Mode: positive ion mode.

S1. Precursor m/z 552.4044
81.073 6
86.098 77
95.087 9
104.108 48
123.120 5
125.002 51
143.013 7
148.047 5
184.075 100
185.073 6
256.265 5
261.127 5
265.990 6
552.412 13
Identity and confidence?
Fragments are those of a lysophosphatidylcholine. Mass fits LPC 20:0, C28H58NO7P, as [M+H]+. Branching and the place of the chain on the backbone are not determined. Retention 4.0 min.
Peak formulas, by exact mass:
  86.098 C5H12N+
  95.087 C7H11+
  104.108 C5H14NO+
  125.002 C2H6O4P+
  256.265 C16H34NO+
  552.412 C28H59NO7P+ (precursor)

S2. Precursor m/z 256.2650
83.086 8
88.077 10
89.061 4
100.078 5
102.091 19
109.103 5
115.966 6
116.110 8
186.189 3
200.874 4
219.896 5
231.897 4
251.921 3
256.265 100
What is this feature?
Likely formula C16H33NO ([M+H]+, ion C16H34NO+). Retention 4.0 min.
Peak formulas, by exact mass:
  83.086 C6H11+
  88.077 C4H10NO+
  100.078 C5H10NO+
  102.091 C5H12NO+
  109.103 C8H13+
  116.110 C6H14NO+
  256.265 C16H34NO+ (precursor)

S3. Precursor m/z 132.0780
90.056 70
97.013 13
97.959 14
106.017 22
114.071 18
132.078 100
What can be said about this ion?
Likely formula C4H9N3O2 ([M+H]+, ion C4H10N3O2+). Retention 4.2 min.
Peak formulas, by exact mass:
  90.056 C3H8NO2+ (loss of CH2N2)
  132.078 C4H10N3O2+ (precursor)
Structure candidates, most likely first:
  Creatine, CN(CC(=O)O)C(=N)N as [M+H]+, p=0.39
  5,6-Dihydrouracil, O=C1CCNC(=O)N1 as [M+NH4]+, p=0.03
  not listed, p=0.58

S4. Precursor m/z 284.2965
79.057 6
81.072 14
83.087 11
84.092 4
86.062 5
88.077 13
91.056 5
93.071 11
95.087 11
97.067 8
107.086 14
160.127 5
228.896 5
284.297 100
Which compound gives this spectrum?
Composition C18H38NO+; not identified further. Retention 4.3 min.
Peak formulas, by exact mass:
  81.072 C6H9+
  83.087 C6H11+
  86.062 C4H8NO+
  88.077 C4H10NO+
  93.071 C7H9+
  95.087 C7H11+
  97.067 C6H9O+
  107.086 C8H11+
  284.297 C18H38NO+ (precursor)

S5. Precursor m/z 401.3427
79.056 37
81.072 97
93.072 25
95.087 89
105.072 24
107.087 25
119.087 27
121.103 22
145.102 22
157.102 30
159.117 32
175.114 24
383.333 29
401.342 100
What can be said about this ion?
Likely formula C27H44O2 ([M+H]+, ion C27H45O2+). Retention 4.4 min.
Peak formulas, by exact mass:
  79.056 C6H7+
  81.072 C6H9+
  93.072 C7H9+
  95.087 C7H11+
  105.072 C8H9+
  107.087 C8H11+
  119.087 C9H11+
  121.103 C9H13+
  145.102 C11H13+
  157.102 C12H13+
  159.117 C12H15+
  175.114 C12H15O+
  383.333 C27H43O+ (loss of H2O)
  401.342 C27H45O2+ (precursor)
Structure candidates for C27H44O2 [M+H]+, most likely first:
  7-Oxocholesterol, CC(C)CCCC(C)C1CCC2C3C(=O)C=C4CC(O)CCC4(C)C3CCC12C, p=0.19
  alfacalcidol, C=C1C(=CC=C2CCCC3(C)C2CCC3C(C)CCCC(C)C)CC(O)CC1O, p=0.09
  CC(C)CCCC(C)C1CCC2C3CC(=O)C4=CC(O)CCC4(C)C3CCC12C (in silico), p=0.03
  not listed, p=0.69

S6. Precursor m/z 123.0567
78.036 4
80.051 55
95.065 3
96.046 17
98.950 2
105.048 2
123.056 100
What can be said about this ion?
Composition C6H7N2O+; not identified further. Retention 4.4 min.
Peak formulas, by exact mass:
  78.036 C5H4N+ (loss of CH3NO)
  80.051 C5H6N+ (loss of HNCO)
  96.046 C5H6NO+ (loss of HCN)
  123.056 C6H7N2O+ (precursor)

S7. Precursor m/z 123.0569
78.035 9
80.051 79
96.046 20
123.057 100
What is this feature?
Nicotinamide, NC(=O)c1cccnc1; C6H6N2O, [M+H]+. No standard was run. Retention 4.4 min.
Peak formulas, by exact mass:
  78.035 C5H4N+ (loss of CH3NO)
  80.051 C5H6N+ (loss of HNCO)
  96.046 C5H6NO+ (loss of HCN)
  123.057 C6H7N2O+ (precursor)
Structure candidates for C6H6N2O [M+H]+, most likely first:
  Nicotinamide, NC(=O)c1cccnc1, p=0.90
  not listed, p=0.10

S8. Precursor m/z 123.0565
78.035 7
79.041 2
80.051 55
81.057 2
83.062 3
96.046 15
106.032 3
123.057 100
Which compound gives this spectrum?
Nicotinamide, NC(=O)c1cccnc1; C6H6N2O, [M+H]+. No standard was run. Retention 4.5 min.
Peak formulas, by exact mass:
  78.035 C5H4N+ (loss of CH3NO)
  80.051 C5H6N+ (loss of HNCO)
  96.046 C5H6NO+ (loss of HCN)
  123.057 C6H7N2O+ (precursor)
Structure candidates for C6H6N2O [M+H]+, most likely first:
  Nicotinamide, NC(=O)c1cccnc1, p=0.90
  not listed, p=0.10

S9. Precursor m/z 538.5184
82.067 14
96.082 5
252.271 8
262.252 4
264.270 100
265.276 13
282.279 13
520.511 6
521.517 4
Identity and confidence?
Lipid: Cer 18:1;O2/16:0 (C34H67NO3, [M+H]+). Double-bond positions are not determined. Retention 5.2 min.
Peak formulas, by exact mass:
  82.067 C5H8N+
  96.082 C6H10N+
  252.271 C17H34N+
  264.270 C18H34N+
  282.279 C18H36NO+
  520.511 C34H66NO2+ (loss of H2O)

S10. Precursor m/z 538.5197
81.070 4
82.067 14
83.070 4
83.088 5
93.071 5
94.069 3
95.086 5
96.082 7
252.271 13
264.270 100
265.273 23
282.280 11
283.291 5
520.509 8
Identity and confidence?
Lipid: Cer 18:1;O2/16:0 (C34H67NO3, [M+H]+). Double-bond positions are not determined. Retention 5.2 min.
Peak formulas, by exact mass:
  81.070 C6H9+
  82.067 C5H8N+
  93.071 C7H9+
  95.086 C7H11+
  96.082 C6H10N+
  252.271 C17H34N+
  264.270 C18H34N+
  282.280 C18H36NO+
  520.509 C34H66NO2+ (loss of H2O)

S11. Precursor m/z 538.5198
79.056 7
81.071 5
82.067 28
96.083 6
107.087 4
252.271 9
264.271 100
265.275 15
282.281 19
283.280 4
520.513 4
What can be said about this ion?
Head-group and chain ions give ceramide: Cer 18:1;O2/16:0, C34H67NO3, [M+H]+. Retention 5.2 min.
Peak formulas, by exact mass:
  79.056 C6H7+
  81.071 C6H9+
  82.067 C5H8N+
  96.083 C6H10N+
  252.271 C17H34N+
  264.271 C18H34N+
  282.281 C18H36NO+

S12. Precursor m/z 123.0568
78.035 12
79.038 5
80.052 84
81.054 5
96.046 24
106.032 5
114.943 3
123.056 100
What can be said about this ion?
Nicotinamide, NC(=O)c1cccnc1; C6H6N2O, [M+H]+. No standard was run. Retention 6.4 min.
Peak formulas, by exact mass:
  78.035 C5H4N+ (loss of CH3NO)
  80.052 C5H6N+ (loss of HNCO)
  96.046 C5H6NO+ (loss of HCN)
  123.056 C6H7N2O+ (precursor)
Structure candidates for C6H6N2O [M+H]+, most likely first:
  Nicotinamide, NC(=O)c1cccnc1, p=0.90
  not listed, p=0.10

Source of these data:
Source: Mus musculus
MS platform: maXis
Material: heart tissue
Health: uninfected control
Data set: Heart sections from Trypanosoma cruzi-infected mice
Keywords: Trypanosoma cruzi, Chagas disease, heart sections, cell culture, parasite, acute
